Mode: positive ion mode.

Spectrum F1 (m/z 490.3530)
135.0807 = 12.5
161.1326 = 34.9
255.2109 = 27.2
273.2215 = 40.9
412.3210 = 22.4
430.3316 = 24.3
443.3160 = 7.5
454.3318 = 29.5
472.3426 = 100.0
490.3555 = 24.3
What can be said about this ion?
Composition C29H48NO5+; not identified further. Class: Steroids and steroid derivatives. Estimated probability 0.98. Elutes at 3.7 min.
Assigned peaks: 135.0807: C9H11O+; 161.1326: C12H17+; 255.2109: C19H27+; 273.2215: C19H29O+; 412.3210: C27H42NO2+ loss of C2H6O3; 430.3316: C27H44NO3+ loss of C2H4O2; 443.3160: C28H43O4+ loss of CH5NO; 454.3318: C29H44NO3+ loss of 2 H2O; 472.3426: C29H46NO4+ loss of H2O; 490.3555: precursor

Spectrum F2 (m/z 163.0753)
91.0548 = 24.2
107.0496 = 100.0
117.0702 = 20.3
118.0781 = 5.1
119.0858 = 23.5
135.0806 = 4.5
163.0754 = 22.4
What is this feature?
Composition C10H11O2+; not identified further. Estimated probability 1.00. Elutes at 3.4 min.
Assigned peaks: 91.0548: C7H7+ loss of C3H4O2; 107.0496: C7H7O+ loss of C3H4O; 117.0702: C9H9+ loss of CH2O2; 119.0858: C9H11+ loss of CO2; 135.0806: C9H11O+ loss of CO; 163.0754: precursor

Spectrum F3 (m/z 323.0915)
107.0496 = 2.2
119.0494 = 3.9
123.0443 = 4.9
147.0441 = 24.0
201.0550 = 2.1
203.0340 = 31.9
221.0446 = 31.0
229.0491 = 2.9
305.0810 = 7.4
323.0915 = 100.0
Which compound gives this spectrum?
Composition C19H15O5+; not identified further. Class: Coumarins and derivatives. Estimated probability 1.00. Elutes at 3.6 min.
Assigned peaks: 107.0496: C7H7O+; 119.0494: C8H7O+; 123.0443: C7H7O2+; 147.0441: C9H7O2+; 201.0550: C12H9O3+; 203.0340: C11H7O4+; 221.0446: C11H9O5+; 229.0491: C13H9O4+ loss of C6H6O; 305.0810: C19H13O4+ loss of H2O; 323.0915: precursor

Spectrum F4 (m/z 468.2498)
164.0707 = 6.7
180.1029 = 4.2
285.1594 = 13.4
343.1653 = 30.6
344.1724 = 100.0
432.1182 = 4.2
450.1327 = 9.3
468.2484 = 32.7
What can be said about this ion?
No confident match or formula. Elutes at 3.4 min.

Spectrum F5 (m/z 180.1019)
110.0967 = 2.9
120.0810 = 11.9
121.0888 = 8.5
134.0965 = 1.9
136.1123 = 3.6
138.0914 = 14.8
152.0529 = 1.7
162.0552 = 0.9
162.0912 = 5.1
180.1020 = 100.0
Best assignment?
Composition C10H14NO2+; not identified further. Estimated probability 0.99. Elutes at 3.4 min.
Assigned peaks: 110.0967: C7H12N+ loss of C3H2O2; 120.0810: C8H10N+ loss of C2H4O2; 121.0888: C8H11N+•; 134.0965: C9H12N+ loss of CH2O2; 136.1123: C9H14N+ loss of CO2; 138.0914: C8H12NO+ loss of C2H2O; 162.0912: C10H12NO+ loss of H2O; 180.1020: precursor

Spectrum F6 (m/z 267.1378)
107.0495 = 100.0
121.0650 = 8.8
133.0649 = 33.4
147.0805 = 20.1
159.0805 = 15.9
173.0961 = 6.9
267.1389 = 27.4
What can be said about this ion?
Composition C18H19O2+; not identified further. Estimated probability 1.00. Elutes at 3.3 min.
Assigned peaks: 107.0495: C7H7O+; 121.0650: C8H9O+; 133.0649: C9H9O+; 147.0805: C10H11O+; 159.0805: C11H11O+; 173.0961: C12H13O+ loss of C6H6O; 267.1389: precursor

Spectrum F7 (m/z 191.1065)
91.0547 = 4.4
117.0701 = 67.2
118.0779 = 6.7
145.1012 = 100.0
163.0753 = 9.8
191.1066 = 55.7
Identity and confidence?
Composition C12H15O2+; not identified further. May be an in-source fragment. Estimated probability 1.00. Elutes at 3.4 min.
Assigned peaks: 91.0547: C7H7+; 117.0701: C9H9+ loss of C3H6O2; 145.1012: C11H13+ loss of CH2O2; 163.0753: C10H11O2+ loss of C2H4; 191.1066: precursor

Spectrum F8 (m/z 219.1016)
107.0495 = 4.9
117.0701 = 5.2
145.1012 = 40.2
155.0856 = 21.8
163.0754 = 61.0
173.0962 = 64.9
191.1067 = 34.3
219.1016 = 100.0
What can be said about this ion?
Composition C13H15O3+; not identified further. Class: Phenylpropanoic acids. Estimated probability 1.00. Elutes at 3.4 min.
Assigned peaks: 107.0495: C7H7O+; 117.0701: C9H9+; 145.1012: C11H13+ loss of C2H2O3; 155.0856: C12H11+ loss of CH2O2 + H2O; 163.0754: C10H11O2+ loss of C3H4O; 173.0962: C12H13O+ loss of CH2O2; 191.1067: C12H15O2+ loss of CO; 219.1016: precursor

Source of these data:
Sample origin: Homo sapiens
MS platform: Q Exactive
Treatment: anti-inflammatory diet
Time: visit T1
Method: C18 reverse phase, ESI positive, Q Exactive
Extract: methanol-water (1:1)
Clinical group: rheumatoid arthritis
Material: feces
Title: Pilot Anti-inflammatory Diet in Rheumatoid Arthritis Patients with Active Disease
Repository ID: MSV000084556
